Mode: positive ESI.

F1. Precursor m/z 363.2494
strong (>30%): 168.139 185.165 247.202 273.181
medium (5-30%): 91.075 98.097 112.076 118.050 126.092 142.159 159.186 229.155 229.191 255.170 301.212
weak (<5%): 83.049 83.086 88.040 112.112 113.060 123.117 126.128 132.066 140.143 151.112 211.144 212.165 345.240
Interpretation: Ion formula probably C17H35N2O6+. Retention time: 179 s.
Peak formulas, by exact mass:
  301.212 = C15H29N2O4+ (C2H6O2 lost)
  273.181 = C13H25N2O4+ (C4H10O2 lost)
  247.202 = C12H27N2O3+
  229.191 = C12H25N2O2+
  229.155 = C11H21N2O3+
  185.165 = C10H21N2O+
  168.139 = C10H18NO+
  159.186 = C9H23N2+
  142.159 = C9H20N+
  126.092 = C7H12NO+
  118.050 = C4H8NO3+
  112.076 = C6H10NO+
  98.097 = C6H12N+
  91.075 = C4H11O2+
Structure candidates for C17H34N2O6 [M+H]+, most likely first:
  COCCOC(=O)NCCC(C)CC(C)(C)CNC(=O)OCCOC: 14%
  CC1C(OCCCC(=O)NCCCCCCN)OC(CO)C(O)C1O: 5%
  N,N,N',N'-tetrakis(2-hydroxyethyl)nonanediamide, O=C(CCCCCCCC(=O)N(CCO)CCO)N(CCO)CCO: 3%
  other: 78%

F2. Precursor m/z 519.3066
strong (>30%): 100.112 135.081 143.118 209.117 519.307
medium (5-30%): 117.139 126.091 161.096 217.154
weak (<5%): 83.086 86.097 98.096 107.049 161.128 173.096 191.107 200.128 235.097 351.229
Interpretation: The ion is C28H43N2O7+. Likely class: Benzene and substituted derivatives. Retention time: 182 s.
Peak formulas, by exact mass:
  519.307 = C28H43N2O7+ precursor
  217.154 = C10H21N2O3+
  209.117 = C12H17O3+
  173.096 = C12H13O+
  161.096 = C11H13O+
  143.118 = C7H15N2O+
  135.081 = C9H11O+
  126.091 = C7H12NO+
  117.139 = C6H17N2+
  107.049 = C7H7O+
  100.112 = C6H14N+
  98.096 = C6H12N+
  83.086 = C6H11+

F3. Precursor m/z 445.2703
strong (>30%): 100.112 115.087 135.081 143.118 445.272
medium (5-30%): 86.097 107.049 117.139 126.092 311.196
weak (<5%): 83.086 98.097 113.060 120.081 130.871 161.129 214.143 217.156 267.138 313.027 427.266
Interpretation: Likely formula C25H36N2O5 ([M+H]+, ion C25H37N2O5+). Likely class: Benzene and substituted derivatives. Retention time: 192 s.
Peak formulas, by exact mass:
  445.272 = C25H37N2O5+ precursor
  311.196 = C16H27N2O4+
  217.156 = C10H21N2O3+
  143.118 = C7H15N2O+
  135.081 = C9H11O+
  126.092 = C7H12NO+
  120.081 = C8H10N+
  117.139 = C6H17N2+
  115.087 = C5H11N2O+
  107.049 = C7H7O+
  100.112 = C6H14N+
  98.097 = C6H12N+
  86.097 = C5H12N+
  83.086 = C6H11+
Structure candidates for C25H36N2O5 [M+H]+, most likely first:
  CC(C)(c1ccc(O)cc1)c1ccc(OCC(O)COC(=O)NCCCCCCN)cc1 (in silico): 21%
  other: 79%

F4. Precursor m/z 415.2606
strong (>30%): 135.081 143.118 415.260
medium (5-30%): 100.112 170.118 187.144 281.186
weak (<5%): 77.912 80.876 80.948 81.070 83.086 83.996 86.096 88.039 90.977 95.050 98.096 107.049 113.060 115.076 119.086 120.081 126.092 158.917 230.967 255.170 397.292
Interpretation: Likely formula C24H34N2O4 ([M+H]+, ion C24H35N2O4+). Likely class: Benzene and substituted derivatives. Retention time: 206 s.
Peak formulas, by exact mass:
  415.260 = C24H35N2O4+ precursor
  281.186 = C15H25N2O3+
  187.144 = C9H19N2O2+
  170.118 = C9H16NO2+
  143.118 = C7H15N2O+
  135.081 = C9H11O+
  126.092 = C7H12NO+
  113.060 = C6H9O2+
  107.049 = C7H7O+
  100.112 = C6H14N+
  88.039 = C3H6NO2+
Structure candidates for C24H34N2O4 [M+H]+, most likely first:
  CC(C)(c1ccc(O)cc1)c1ccc(OCCOC(=O)NCCCCCCN)cc1 (in silico): 18%
  other: 82%

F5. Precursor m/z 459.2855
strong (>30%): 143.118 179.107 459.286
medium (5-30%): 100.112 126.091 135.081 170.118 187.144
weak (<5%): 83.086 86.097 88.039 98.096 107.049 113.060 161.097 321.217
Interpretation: Likely formula C26H38N2O5 ([M+H]+, ion C26H39N2O5+). Likely class: Benzene and substituted derivatives. Retention time: 208 s.
Peak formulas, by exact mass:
  459.286 = C26H39N2O5+ precursor
  187.144 = C9H19N2O2+
  179.107 = C11H15O2+
  170.118 = C9H16NO2+
  161.097 = C11H13O+
  143.118 = C7H15N2O+
  135.081 = C9H11O+
  126.091 = C7H12NO+
  113.060 = C6H9O2+
  100.112 = C6H14N+
  98.096 = C6H12N+
  83.086 = C6H11+
Structure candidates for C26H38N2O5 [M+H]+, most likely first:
  CC(C)(c1ccc(OCCO)cc1)c1ccc(OCCOC(=O)NCCCCCCN)cc1 (in silico): 20%
  other: 80%

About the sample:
Sample origin: Homo sapiens
Acquired on: Q Exactive
Method: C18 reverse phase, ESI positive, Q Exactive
Extract: methanol-water (1:1)
Material: tooth powder
Clinical group: no disease reported
Project: phase2 1000 teeth
